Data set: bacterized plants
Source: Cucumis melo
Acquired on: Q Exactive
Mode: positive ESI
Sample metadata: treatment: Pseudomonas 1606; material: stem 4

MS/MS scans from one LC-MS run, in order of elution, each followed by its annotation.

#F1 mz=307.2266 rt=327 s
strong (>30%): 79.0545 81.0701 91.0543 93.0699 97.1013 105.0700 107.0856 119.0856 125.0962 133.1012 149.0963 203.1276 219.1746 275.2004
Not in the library, but it fragments like FA 18:4;O offset by +14.0157 = +CH2. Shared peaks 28, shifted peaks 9. That gives C19H30O3 ([M+H]+). Probably one more CH2 (methylated form or homolog); the site is not known. The link is tentative.
Peak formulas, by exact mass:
  m/z 79.0545 C6H7+
  m/z 81.0701 C6H9+
  m/z 91.0543 C7H7+
  m/z 93.0699 C7H9+
  m/z 97.1013 C7H13+
  m/z 105.0700 C8H9+
  m/z 107.0856 C8H11+
  m/z 119.0856 C9H11+
  m/z 125.0962 C8H13O+
  m/z 133.1012 C10H13+
  m/z 149.0963 C10H13O+
  m/z 275.2004 C18H27O2+ (loss of CH4O)

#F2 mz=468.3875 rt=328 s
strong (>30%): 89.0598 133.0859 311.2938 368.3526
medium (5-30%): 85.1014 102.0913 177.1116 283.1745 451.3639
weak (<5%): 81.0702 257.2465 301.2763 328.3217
Ion formula C24H54NO7+; adduct and structure open. Class: Organooxygen compounds.
Peak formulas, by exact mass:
  m/z 85.1014 C6H13+
  m/z 283.1745 C12H27O7+
  m/z 368.3526 C23H46NO2+
  m/z 451.3639 C24H51O7+ (loss of NH3)

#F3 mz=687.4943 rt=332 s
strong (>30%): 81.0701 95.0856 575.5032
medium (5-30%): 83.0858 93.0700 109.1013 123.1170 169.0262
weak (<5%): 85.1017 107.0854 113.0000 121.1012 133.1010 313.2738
Ion C38H72O8P+, likely [M+H]+ of C38H71O8P; structure open. Class: Glycerophospholipids.
Peak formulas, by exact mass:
  m/z 81.0701 C6H9+
  m/z 83.0858 C6H11+
  m/z 85.1017 C6H13+
  m/z 93.0700 C7H9+
  m/z 95.0856 C7H11+
  m/z 107.0854 C8H11+
  m/z 109.1013 C8H13+
  m/z 113.0000 CH6O4P+
  m/z 123.1170 C9H15+
  m/z 169.0262 C4H10O5P+
  m/z 313.2738 C19H37O3+
  m/z 575.5032 C37H67O4+
Structure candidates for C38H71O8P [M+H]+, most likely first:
  CCCCCC=CCC=CCCCCCCCC(=O)OC(COC(=O)CCCCCCCCCCCCCCC)COP(=O)(O)OC (0.30)
  CCCCCC=CCC=CCCCCCCCC(=O)OCC(COP(=O)(O)OC)OC(=O)CCCCCCCCCCCCCCC (in silico) (0.05)
  other (0.65)

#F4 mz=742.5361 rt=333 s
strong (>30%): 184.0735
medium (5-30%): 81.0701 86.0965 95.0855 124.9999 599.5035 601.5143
Ion formula C41H77NO8P+; adduct and structure open. Class: Glycerophospholipids.
Peak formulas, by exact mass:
  m/z 81.0701 C6H9+
  m/z 86.0965 C5H12N+
  m/z 95.0855 C7H11+
  m/z 124.9999 C2H6O4P+
  m/z 184.0735 C5H15NO4P+
  m/z 599.5035 C39H67O4+

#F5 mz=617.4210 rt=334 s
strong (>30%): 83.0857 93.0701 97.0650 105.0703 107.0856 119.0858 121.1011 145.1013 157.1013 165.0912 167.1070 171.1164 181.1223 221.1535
Best ion formula, uncertain: C40H57O5+. Class: Prenol lipids.
Peak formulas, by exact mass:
  m/z 83.0857 C6H11+
  m/z 93.0701 C7H9+
  m/z 97.0650 C6H9O+
  m/z 105.0703 C8H9+
  m/z 107.0856 C8H11+
  m/z 119.0858 C9H11+
  m/z 121.1011 C9H13+
  m/z 145.1013 C11H13+
  m/z 157.1013 C12H13+
  m/z 165.0912 C10H13O2+
  m/z 167.1070 C10H15O2+
  m/z 171.1164 C13H15+
  m/z 181.1223 C11H17O2+
  m/z 221.1535 C14H21O2+

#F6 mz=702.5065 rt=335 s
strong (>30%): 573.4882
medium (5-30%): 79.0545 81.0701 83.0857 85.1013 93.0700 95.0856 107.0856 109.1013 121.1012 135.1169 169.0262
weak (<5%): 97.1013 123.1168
Ion formula C38H73NO8P+; adduct and structure open. Class: Glycerophospholipids.
Peak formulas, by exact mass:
  m/z 79.0545 C6H7+
  m/z 81.0701 C6H9+
  m/z 83.0857 C6H11+
  m/z 85.1013 C6H13+
  m/z 93.0700 C7H9+
  m/z 95.0856 C7H11+
  m/z 97.1013 C7H13+
  m/z 107.0856 C8H11+
  m/z 109.1013 C8H13+
  m/z 121.1012 C9H13+
  m/z 123.1168 C9H15+
  m/z 135.1169 C10H15+
  m/z 169.0262 C4H10O5P+
  m/z 573.4882 C37H65O4+

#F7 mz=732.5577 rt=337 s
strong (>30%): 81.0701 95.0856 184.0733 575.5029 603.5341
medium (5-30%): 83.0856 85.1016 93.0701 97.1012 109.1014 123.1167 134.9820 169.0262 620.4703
Ion formula C40H79NO8P+; adduct and structure open. Class: Glycerophospholipids.
Peak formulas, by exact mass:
  m/z 81.0701 C6H9+
  m/z 83.0856 C6H11+
  m/z 85.1016 C6H13+
  m/z 93.0701 C7H9+
  m/z 95.0856 C7H11+
  m/z 97.1012 C7H13+
  m/z 109.1014 C8H13+
  m/z 123.1167 C9H15+
  m/z 169.0262 C4H10O5P+
  m/z 184.0733 C5H15NO4P+
  m/z 575.5029 C37H67O4+
  m/z 603.5341 C39H71O4+

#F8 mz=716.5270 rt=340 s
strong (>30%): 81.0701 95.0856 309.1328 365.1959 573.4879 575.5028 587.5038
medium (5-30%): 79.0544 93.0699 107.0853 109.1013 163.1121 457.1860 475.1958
Lipid: PE 34:2 (C39H74NO8P, [M+H]+).
Peak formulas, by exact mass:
  m/z 79.0544 C6H7+
  m/z 81.0701 C6H9+
  m/z 93.0699 C7H9+
  m/z 95.0856 C7H11+
  m/z 107.0853 C8H11+
  m/z 109.1013 C8H13+
  m/z 163.1121 C11H15O+
  m/z 573.4879 C37H65O4+
  m/z 575.5028 C37H67O4+
  m/z 587.5038 C38H67O4+

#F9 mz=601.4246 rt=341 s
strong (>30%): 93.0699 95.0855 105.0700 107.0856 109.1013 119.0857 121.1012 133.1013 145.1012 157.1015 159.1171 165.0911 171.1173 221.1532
Ion formula C40H57O4+; adduct and structure open. Class: Prenol lipids.
Peak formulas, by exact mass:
  m/z 93.0699 C7H9+
  m/z 95.0855 C7H11+
  m/z 105.0700 C8H9+
  m/z 107.0856 C8H11+
  m/z 109.1013 C8H13+
  m/z 119.0857 C9H11+
  m/z 121.1012 C9H13+
  m/z 133.1013 C10H13+
  m/z 145.1012 C11H13+
  m/z 157.1015 C12H13+
  m/z 159.1171 C12H15+
  m/z 165.0911 C10H13O2+
  m/z 171.1173 C13H15+
  m/z 221.1532 C14H21O2+

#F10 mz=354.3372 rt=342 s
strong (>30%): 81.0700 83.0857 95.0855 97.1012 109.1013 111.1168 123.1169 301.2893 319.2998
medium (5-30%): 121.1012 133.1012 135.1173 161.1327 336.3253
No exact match. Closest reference: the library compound, NCCCCCCCCCCCCCCCC(=O)C1CCCCC1 ([M+H]+ 338.3417), shifted by +15.9949 (+O). 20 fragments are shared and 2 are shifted. That gives C22H43NO2 ([M+H]+). The link is tentative.
Peak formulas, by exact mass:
  m/z 81.0700 C6H9+
  m/z 83.0857 C6H11+
  m/z 95.0855 C7H11+
  m/z 97.1012 C7H13+
  m/z 109.1013 C8H13+
  m/z 111.1168 C8H15+
  m/z 121.1012 C9H13+
  m/z 123.1169 C9H15+
  m/z 135.1173 C10H15+
  m/z 319.2998 C22H39O+ (loss of H2O + NH3)

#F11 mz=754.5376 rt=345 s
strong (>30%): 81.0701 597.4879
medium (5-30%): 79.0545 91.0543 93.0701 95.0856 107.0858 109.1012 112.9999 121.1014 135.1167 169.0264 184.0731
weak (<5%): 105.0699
Ion formula C40H78NNaO8P+; adduct and structure open. This ion alone may not settle the call.
Peak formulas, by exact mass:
  m/z 79.0545 C6H7+
  m/z 81.0701 C6H9+
  m/z 91.0543 C7H7+
  m/z 93.0701 C7H9+
  m/z 95.0856 C7H11+
  m/z 107.0858 C8H11+
  m/z 109.1012 C8H13+
  m/z 121.1014 C9H13+
  m/z 135.1167 C10H15+

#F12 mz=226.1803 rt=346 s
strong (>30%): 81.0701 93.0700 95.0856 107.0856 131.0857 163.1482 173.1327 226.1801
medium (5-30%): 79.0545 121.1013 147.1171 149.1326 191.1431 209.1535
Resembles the [M+H-H2O]+ spectrum of Brassylic acid (O=C(O)CCCCCCCCCCCC(=O)O, m/z 227.1642); the precursor differs by +HN -O. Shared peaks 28, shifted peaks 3. That gives C13H24NO2+. Likely change: O replaced by NH (such as acid to amide). The formula is firmer than the structure.
Peak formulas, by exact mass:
  m/z 79.0545 C6H7+
  m/z 81.0701 C6H9+
  m/z 93.0700 C7H9+
  m/z 95.0856 C7H11+
  m/z 107.0856 C8H11+
  m/z 121.1013 C9H13+
  m/z 131.0857 C10H11+ (loss of C3H13NO2)
  m/z 147.1171 C11H15+ (loss of C2H9NO2)
  m/z 149.1326 C11H17+ (loss of C2H7NO2)
  m/z 163.1482 C12H19+ (loss of CH5NO2)
  m/z 173.1327 C13H17+ (loss of 2 H2O + NH3)
  m/z 191.1431 C13H19O+ (loss of H2O + NH3)
  m/z 209.1535 C13H21O2+ (loss of NH3)
  m/z 226.1801 C13H24NO2+ (precursor)
